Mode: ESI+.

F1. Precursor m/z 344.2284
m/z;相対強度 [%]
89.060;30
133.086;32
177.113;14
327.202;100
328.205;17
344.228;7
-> Best structure, with high confidence: heptaethylene glycol, OCCOCCOCCOCCOCCOCCOCCO (C14H30O8, [M+NH4]+). Elutes at 2.3 min.
Annotated peaks: 89.060 C4H9O2+ from *CCOCCO; 327.202 C14H31O8+ loss of NH3; 344.228 C14H34NO8+ (precursor)
Structure candidates for C14H30O8 [M+NH4]+, most likely first: heptaethylene glycol, OCCOCCOCCOCCOCCOCCOCCO, p=0.97; other, p=0.03

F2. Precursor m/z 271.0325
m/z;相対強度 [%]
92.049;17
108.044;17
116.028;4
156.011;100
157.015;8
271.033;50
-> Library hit: sulfamethizole; C9H10N4O2S2; [M+H]+; Cc1nnc(NS(=O)(=O)c2ccc(N)cc2)s1. Elutes at 2.4 min.
Annotated peaks: 92.049 C6H6N+ from *c1ccc(N)cc1; 108.044 C6H6NO+ loss of C3H5N3OS2; 116.028 C3H6N3S+ loss of C6H5NO2S; 156.011 C6H6NO2S+ from *S(=O)(=O)c1ccc(N)cc1; 271.033 C9H11N4O2S2+ (precursor)

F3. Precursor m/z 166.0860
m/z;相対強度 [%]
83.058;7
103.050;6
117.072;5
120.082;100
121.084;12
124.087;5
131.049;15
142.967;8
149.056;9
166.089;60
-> Level 2: Cinnamic acid | C9H8O2 | [M+NH4]+ | O=C(O)C=Cc1ccccc1 A positional isomer or stereoisomer could give the same spectrum. Elutes at 0.6 min.
Annotated peaks: 131.049 C9H7O+ loss of H2O + NH3

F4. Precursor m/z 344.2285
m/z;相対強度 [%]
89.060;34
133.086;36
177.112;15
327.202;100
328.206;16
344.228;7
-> Best structure, with high confidence: heptaethylene glycol, OCCOCCOCCOCCOCCOCCOCCO (C14H30O8, [M+NH4]+). Elutes at 2.3 min.
Annotated peaks: 89.060 C4H9O2+ from *CCOCCO; 327.202 C14H31O8+ loss of NH3; 344.228 C14H34NO8+ (precursor)
Structure candidates for C14H30O8 [M+NH4]+, most likely first: heptaethylene glycol, OCCOCCOCCOCCOCCOCCOCCO, p=0.97; other, p=0.03

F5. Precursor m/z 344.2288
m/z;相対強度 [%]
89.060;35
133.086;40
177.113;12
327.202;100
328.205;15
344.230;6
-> Best structure, with high confidence: heptaethylene glycol, OCCOCCOCCOCCOCCOCCOCCO (C14H30O8, [M+NH4]+). Elutes at 2.3 min.
Annotated peaks: 89.060 C4H9O2+ from *CCOCCO; 327.202 C14H31O8+ loss of NH3; 344.230 C14H34NO8+ (precursor)
Structure candidates for C14H30O8 [M+NH4]+, most likely first: heptaethylene glycol, OCCOCCOCCOCCOCCOCCOCCO, p=0.97; other, p=0.03

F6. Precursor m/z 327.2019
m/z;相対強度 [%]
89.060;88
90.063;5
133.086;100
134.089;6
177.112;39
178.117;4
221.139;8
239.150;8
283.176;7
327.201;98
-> The ion is C14H31O8+. Elutes at 2.3 min.
Annotated peaks: 89.060 C4H9O2+; 221.139 C10H21O5+ loss of C4H10O3; 239.150 C10H23O6+ loss of C4H8O2; 283.176 C12H27O7+ loss of C2H4O; 327.201 C14H31O8+ (precursor)

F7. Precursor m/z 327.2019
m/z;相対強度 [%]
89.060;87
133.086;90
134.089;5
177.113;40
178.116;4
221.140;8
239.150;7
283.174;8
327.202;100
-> The ion is C14H31O8+. Elutes at 2.3 min.
Annotated peaks: 89.060 C4H9O2+; 239.150 C10H23O6+ loss of C4H8O2; 283.174 C12H27O7+ loss of C2H4O; 327.202 C14H31O8+ (precursor)

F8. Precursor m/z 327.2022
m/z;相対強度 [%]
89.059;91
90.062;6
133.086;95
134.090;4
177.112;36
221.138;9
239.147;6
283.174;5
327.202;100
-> The ion is C14H31O8+. Elutes at 2.3 min.
Annotated peaks: 89.059 C4H9O2+; 221.138 C10H21O5+ loss of C4H10O3; 239.147 C10H23O6+ loss of C4H8O2; 283.174 C12H27O7+ loss of C2H4O; 327.202 C14H31O8+ (precursor)

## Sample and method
Source: Homo sapiens
Acquired on: maXis
Study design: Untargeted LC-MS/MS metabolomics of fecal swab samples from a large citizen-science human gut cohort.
Material: feces
Clinical group: unhealthy (not otherwise specified)
Extract: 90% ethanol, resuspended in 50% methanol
Dataset: AmericanGut3K dataset
